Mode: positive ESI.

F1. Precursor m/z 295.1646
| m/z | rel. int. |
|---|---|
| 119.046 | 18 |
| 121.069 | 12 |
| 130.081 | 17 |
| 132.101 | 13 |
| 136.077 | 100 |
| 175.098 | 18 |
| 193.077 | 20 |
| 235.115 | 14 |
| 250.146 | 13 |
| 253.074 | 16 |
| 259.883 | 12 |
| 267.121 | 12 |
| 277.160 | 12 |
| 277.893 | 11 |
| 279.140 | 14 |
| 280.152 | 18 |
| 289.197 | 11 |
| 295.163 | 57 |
Ion C15H23N2O4+, likely [M+H]+ of C15H22N2O4; structure open. Confidence 0.92. Elutes at 2.1 min.

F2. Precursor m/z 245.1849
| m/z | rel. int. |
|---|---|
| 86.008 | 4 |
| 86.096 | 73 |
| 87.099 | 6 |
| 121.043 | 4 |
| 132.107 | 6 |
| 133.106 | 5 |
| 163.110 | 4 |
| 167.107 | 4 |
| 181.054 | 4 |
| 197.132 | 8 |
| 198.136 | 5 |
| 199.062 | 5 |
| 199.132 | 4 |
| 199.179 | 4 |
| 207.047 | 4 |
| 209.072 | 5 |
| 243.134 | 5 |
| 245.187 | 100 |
Peaks explained: 163.110 C11H15O+, 86.096 C5H12N+. Ion C12H25N2O3+, likely [M+H]+ of C12H24N2O3; structure open. Confidence 0.94. Elutes at 2.3 min.
Chance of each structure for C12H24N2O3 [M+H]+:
- Leucylleucine, CC(C)CC(N)C(=O)NC(CC(C)C)C(=O)O 0.21
- H-Leu-Ile-OH, CCC(C)C(NC(=O)C(N)CC(C)C)C(=O)O 0.10
- something else 0.69

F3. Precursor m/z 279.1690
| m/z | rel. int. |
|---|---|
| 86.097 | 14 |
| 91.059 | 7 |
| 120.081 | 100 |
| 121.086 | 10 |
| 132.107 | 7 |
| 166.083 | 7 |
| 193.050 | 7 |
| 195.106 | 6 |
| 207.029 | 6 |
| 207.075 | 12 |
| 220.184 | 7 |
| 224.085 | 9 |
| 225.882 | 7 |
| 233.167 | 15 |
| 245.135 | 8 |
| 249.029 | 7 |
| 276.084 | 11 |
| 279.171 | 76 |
Main product ions: 233.167 C14H21N2O+, 207.075 C10H11N2O3+, 120.081 C8H10N+, 86.097 C5H12N+. Ion C15H23N2O3+, likely [M+H]+ of C15H22N2O3; structure open. Confidence 0.92. Elutes at 2.6 min.

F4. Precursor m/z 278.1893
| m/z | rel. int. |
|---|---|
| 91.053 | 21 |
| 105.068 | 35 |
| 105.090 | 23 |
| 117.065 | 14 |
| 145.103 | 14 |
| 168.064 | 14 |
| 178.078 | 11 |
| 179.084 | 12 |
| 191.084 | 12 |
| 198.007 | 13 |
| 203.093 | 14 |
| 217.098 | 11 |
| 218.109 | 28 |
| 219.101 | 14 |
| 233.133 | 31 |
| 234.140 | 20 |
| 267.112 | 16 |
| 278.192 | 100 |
The ion is C20H24N+. Confidence 0.98. Elutes at 4.1 min.

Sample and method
Organism: Homo sapiens
Acquired on: maXis
Sample: time: Week 7; method: reverse phase C18, positive ESI, Maxis Impact II; material: skin swab, upper back; clinical group: healthy
Dataset: Lululemon clothes study
MassIVE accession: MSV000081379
